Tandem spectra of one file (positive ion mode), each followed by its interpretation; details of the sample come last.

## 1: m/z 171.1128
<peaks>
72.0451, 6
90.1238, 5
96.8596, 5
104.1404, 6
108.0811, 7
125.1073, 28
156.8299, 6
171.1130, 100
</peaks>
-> Ion formula C8H15N2O2+; adduct and structure open. Likely class: Carboxylic acids and derivatives. Confidence 0.98. tR 3.5 min.
Peak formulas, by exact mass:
  72.0451 C3H6NO+ loss of C5H9NO
  108.0811 C7H10N+ loss of CH5NO2
  125.1073 C7H13N2+ loss of CH2O2
  171.1130 precursor
Structure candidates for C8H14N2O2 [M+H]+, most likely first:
  0.14 O=C(O)C1NCCN2CCCC12
  0.03 2-(aminomethyl)-4-(2-methylpropyl)-4H-1,3-oxazol-5-one, CC(C)CC1N=C(CN)OC1=O
  0.83 none of these

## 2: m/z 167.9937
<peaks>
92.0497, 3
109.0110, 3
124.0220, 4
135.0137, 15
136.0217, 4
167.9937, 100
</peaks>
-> C7H6NS2+; most likely C7H5NS2 as [M+H]+. No structure assigned. Confidence 0.99. tR 3.7 min.
Peak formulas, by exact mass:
  92.0497 C6H6N+ loss of CS2
  109.0110 C6H5S+ loss of CHNS
  124.0220 C6H6NS+ loss of CS
  135.0137 C7H5NS+•
  136.0217 C7H6NS+ loss of S
  167.9937 precursor
Structure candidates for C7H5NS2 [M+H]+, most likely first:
  0.48 2-Mercaptobenzothiazole, Sc1nc2ccccc2s1
  0.03 1,2,4-benzodithiazine, C1=Nc2ccccc2SS1
  0.49 none of these

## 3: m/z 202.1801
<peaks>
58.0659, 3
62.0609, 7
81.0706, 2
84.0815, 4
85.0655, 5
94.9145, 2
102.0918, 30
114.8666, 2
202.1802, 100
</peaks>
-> Neutral formula C11H23NO2 ([M+H]+); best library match 4-Hydroxy-1-(2-hydroxyethyl)-2,2,6,6-tetramethylpiperidine, SMILES CC1(C)CC(O)CC(C)(C)N1CCO. tR 4.6 min.
Peak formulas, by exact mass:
  58.0659 C3H8N+ loss of C8H16O2
  62.0609 C2H8NO+ loss of C9H16O
  81.0706 C6H9+ loss of C5H15NO2
  84.0815 C5H10N+ tetrahydropyridinium (piperidine type)
  85.0655 C5H9O+ loss of C6H15NO
  102.0918 C5H12NO+ loss of C6H12O
  202.1802 precursor

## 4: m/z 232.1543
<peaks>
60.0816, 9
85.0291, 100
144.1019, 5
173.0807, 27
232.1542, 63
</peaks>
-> Ion formula C11H22NO4+; adduct and structure open. Confidence 1.00. tR 5.3 min.
Peak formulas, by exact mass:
  60.0816 C3H10N+ loss of C8H12O4
  85.0291 C4H5O2+ loss of C7H17NO2
  144.1019 C7H14NO2+ loss of C4H8O2
  173.0807 C8H13O4+ loss of C3H9N
  232.1542 precursor

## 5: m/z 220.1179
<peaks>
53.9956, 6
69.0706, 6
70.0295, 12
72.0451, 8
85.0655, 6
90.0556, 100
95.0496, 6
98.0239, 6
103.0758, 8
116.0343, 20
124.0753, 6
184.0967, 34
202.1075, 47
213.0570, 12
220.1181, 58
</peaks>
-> Neutral formula C9H17NO5 ([M+H]+); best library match pantothenic acid, SMILES CC(C)(CO)C(O)C(=O)NCCC(=O)O. tR 5.8 min.
Peak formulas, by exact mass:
  69.0706 C5H9+ loss of C4H9NO5
  72.0451 C3H6NO+ loss of C6H12O4
  85.0655 C5H9O+ loss of C4H9NO4
  90.0556 C3H8NO2+ loss of C6H10O3
  95.0496 C6H7O+ loss of C3H11NO4
  98.0239 C4H4NO2+ loss of C5H14O3
  103.0758 C5H11O2+ (piece *C(O)C(C)(C)CO)
  116.0343 C4H6NO3+ (piece *C(=O)NCCC(=O)O)
  124.0753 C7H10NO+ loss of C2H8O4
  184.0967 C9H14NO3+ loss of 2 H2O
  202.1075 C9H16NO4+ loss of H2O
  220.1181 precursor

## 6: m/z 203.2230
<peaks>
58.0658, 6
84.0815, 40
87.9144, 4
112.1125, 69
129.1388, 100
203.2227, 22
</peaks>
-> Spermine, NCCCNCCCCNCCCN; C10H26N4, [M+H]+. No standard was run. Confidence 0.93. tR 6.1 min.
Peak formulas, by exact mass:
  58.0658 C3H8N+ loss of C7H19N3
  84.0815 C5H10N+ loss of C5H17N3
  129.1388 C7H17N2+ (piece *CCCCNCCCN)
  203.2227 precursor
Structure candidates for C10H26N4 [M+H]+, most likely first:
  0.93 Spermine, NCCCNCCCCNCCCN
  0.07 none of these

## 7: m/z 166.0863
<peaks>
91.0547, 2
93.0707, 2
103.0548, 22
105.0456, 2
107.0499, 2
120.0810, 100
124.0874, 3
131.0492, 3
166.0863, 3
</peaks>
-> Putatively Phenylalanine (C9H11NO2, [M+H]+): NC(Cc1ccccc1)C(=O)O. tR 6.6 min.
Peak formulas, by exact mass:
  91.0547 C7H7+ loss of C2H5NO2
  93.0707 C7H9+ loss of C2H3NO2
  103.0548 C8H7+ loss of CH5NO2
  107.0499 C7H7O+ loss of C2H5NO
  120.0810 C8H10N+ loss of CH2O2
  131.0492 C9H7O+ loss of H2O + NH3
  166.0863 precursor

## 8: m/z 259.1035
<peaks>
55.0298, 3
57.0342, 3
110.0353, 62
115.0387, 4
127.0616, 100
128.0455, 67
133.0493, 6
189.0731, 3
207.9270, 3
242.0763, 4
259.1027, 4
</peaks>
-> Putatively Acadesine (C9H14N4O5, [M+H]+): N=C(O)c1ncn(C2OC(CO)C(O)C2O)c1N Regioisomers cannot be ruled out by MS2. tR 7.3 min.
Peak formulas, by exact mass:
  57.0342 C3H5O+
  110.0353 C4H4N3O+ loss of C5H11NO4
  115.0387 C5H7O3+ loss of C4H8N4O2
  127.0616 C4H7N4O+ (piece *n1cnc(C(=N)O)c1N)
  128.0455 C4H6N3O2+ loss of C5H9NO3
  133.0493 C5H9O4+ (piece *C1OC(CO)C(O)C1O)
  259.1027 precursor

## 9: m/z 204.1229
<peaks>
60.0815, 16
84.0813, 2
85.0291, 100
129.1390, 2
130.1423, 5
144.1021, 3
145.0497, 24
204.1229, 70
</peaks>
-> Ion formula C9H18NO4+; adduct and structure open. Confidence 1.00. tR 7.4 min.
Peak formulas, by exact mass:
  60.0815 C3H10N+ loss of C6H8O4
  85.0291 C4H5O2+ loss of C5H13NO2
  145.0497 C6H9O4+ loss of C3H9N
  204.1229 precursor

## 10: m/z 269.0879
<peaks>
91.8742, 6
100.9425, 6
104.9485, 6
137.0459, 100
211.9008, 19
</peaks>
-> Ion formula C10H13N4O5+; adduct and structure open. Confidence 0.92. tR 7.7 min.
Peak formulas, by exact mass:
  137.0459 C5H5N4O+ loss of C5H8O4
Structure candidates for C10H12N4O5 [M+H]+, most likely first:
  0.32 Inosine, O=c1nc[nH]c2c1ncn2C1OC(CO)C(O)C1O
  0.09 Allopurinol riboside, OCC1OC(n2ncc3c(O)ncnc32)C(O)C1O
  0.59 none of these

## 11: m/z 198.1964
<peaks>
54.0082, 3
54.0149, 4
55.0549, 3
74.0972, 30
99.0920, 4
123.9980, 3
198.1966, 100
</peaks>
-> Ion formula C11H24N3+; adduct and structure open. Confidence 0.97. tR 8.2 min.
Peak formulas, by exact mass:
  55.0549 C4H7+ loss of C7H17N3
  74.0972 C4H12N+ loss of C7H12N2
  99.0920 C5H11N2+ loss of C6H13N
  198.1966 precursor

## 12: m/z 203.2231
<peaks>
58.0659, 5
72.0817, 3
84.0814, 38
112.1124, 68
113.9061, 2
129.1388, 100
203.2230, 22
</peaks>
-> [M+H]+ of Spermine (C10H26N4); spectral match. NCCCNCCCCNCCCN. tR 8.7 min.
Peak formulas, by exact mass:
  58.0659 C3H8N+ loss of C7H19N3
  72.0817 C4H10N+ loss of C6H17N3
  84.0814 C5H10N+ loss of C5H17N3
  129.1388 C7H17N2+ (piece *CCCCNCCCN)
  203.2230 precursor

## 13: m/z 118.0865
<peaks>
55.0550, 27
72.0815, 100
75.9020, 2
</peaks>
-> Ion formula C5H12NO2+; adduct and structure open. Confidence 1.00. tR 9.0 min.
Peak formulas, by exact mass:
  55.0550 C4H7+ loss of CH5NO2
  72.0815 C4H10N+ loss of CH2O2

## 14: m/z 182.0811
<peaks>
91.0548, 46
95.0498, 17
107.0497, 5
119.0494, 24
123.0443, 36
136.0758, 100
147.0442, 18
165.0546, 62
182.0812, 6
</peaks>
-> Level 2: Tyrosine | C9H11NO3 | [M+H]+ | c1cc(CC(N)C(=O)O)ccc1O. tR 9.4 min.
Peak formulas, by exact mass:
  91.0548 C7H7+ loss of C2H5NO3
  95.0498 C6H7O+ loss of C3H5NO2
  107.0497 C7H7O+ loss of C2H5NO2
  119.0494 C8H7O+ loss of CH5NO2
  123.0443 C7H7O2+ loss of C2H5NO
  136.0758 C8H10NO+ loss of CH2O2
  147.0442 C9H7O2+ loss of H2O + NH3
  165.0546 C9H9O3+ loss of NH3
  182.0812 precursor

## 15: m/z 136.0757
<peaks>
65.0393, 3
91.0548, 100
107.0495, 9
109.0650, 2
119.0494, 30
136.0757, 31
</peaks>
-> Ion formula C8H10NO+; adduct and structure open. Possibly formed in the source. Confidence 1.00. tR 9.5 min.
Peak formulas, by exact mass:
  91.0548 C7H7+ loss of CH3NO
  107.0495 C7H7O+ loss of CH3N
  119.0494 C8H7O+ loss of NH3
  136.0757 precursor

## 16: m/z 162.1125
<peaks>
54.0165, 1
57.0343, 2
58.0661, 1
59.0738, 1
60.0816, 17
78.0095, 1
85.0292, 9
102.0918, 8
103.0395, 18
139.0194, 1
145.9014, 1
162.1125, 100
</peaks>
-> Ion formula C7H16NO3+; adduct and structure open. Confidence 1.00. tR 9.6 min.
Peak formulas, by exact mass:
  57.0343 C3H5O+ loss of C4H11NO2
  58.0661 C3H8N+ loss of C4H8O3
  60.0816 C3H10N+ loss of C4H6O3
  85.0292 C4H5O2+ loss of C3H11NO
  102.0918 C5H12NO+ loss of C2H4O2
  103.0395 C4H7O3+ loss of C3H9N
  162.1125 precursor

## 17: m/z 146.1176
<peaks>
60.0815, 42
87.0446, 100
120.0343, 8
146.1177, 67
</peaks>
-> Ion formula C7H16NO2+; adduct and structure open. Confidence 1.00. tR 9.7 min.
Peak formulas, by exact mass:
  60.0815 C3H10N+ loss of C4H6O2
  87.0446 C4H7O2+ loss of C3H9N
  146.1177 precursor

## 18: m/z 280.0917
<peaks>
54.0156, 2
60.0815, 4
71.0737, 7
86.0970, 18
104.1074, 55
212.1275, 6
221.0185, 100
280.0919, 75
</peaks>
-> Glycero-3-phosphocholine, C[N+](C)(C)CCOP(=O)([O-])OCC(O)CO; C8H20NO6P, [M+Na]+. No standard was run. Confidence 0.98. tR 10.8 min.
Peak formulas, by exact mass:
  60.0815 C3H10N+ protonated trimethylamine
  86.0970 C5H12N+ loss of C3H8NaO6P
  104.1074 C5H14NO+ choline
  221.0185 C5H11NaO6P+ (piece *CCOP(=O)([O-])OCC(O)CO)
  280.0919 precursor
Structure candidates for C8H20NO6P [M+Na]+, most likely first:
  0.98 Glycero-3-phosphocholine, C[N+](C)(C)CCOP(=O)([O-])OCC(O)CO
  0.02 none of these

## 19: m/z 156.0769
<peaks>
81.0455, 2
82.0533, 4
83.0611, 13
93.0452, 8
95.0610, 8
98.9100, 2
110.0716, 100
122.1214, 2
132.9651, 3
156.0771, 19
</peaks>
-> [M+H]+ of histidine (C6H9N3O2); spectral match. NC(Cc1cnc[nH]1)C(=O)O Stereochemistry is not determined. tR 13.0 min.
Peak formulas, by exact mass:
  81.0455 C4H5N2+ (piece *Cc1cnc[nH]1)
  83.0611 C4H7N2+ (piece *Cc1cnc[nH]1)
  93.0452 C5H5N2+ loss of CH5NO2
  95.0610 C5H7N2+ loss of CH3NO2
  110.0716 C5H8N3+ histidine immonium
  156.0771 precursor

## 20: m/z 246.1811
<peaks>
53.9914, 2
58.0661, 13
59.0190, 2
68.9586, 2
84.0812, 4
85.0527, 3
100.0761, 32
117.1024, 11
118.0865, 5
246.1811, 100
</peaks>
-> Ion formula C11H24N3O3+; adduct and structure open. Likely class: Carboxylic acids and derivatives. Confidence 1.00. tR 18.4 min.
Peak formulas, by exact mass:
  58.0661 C3H8N+ loss of C8H16N2O3
  84.0812 C5H10N+ loss of C6H14N2O3
  100.0761 C5H10NO+ loss of C6H14N2O2
  117.1024 C5H13N2O+ loss of C6H11NO2
  118.0865 C5H12NO2+ loss of C6H12N2O
  246.1811 precursor
Structure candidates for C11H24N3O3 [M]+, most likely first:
  0.22 C[N+](C)(C)CC(=O)NCCCCC(N)C(=O)O
  0.12 C[N+](C)(C)CC(=O)NC(CCCCN)C(=O)O (in silico)
  0.66 none of these

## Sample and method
Organism or sample type: Homo sapiens
Acquired on: Thermo Q Exactive HF hybrid Orbitrap
Material: cultured PDAC cells
Treatment: vehicle (PBS)
Sample: chromatography: HILIC; WatersTM CSH-C18 (2.1 x100 mm, 1.7 μm)
Project: Targeting Pancreatic Cancer Metabolic Dependencies through Glutamine Antagonism (Lipidomics-human)
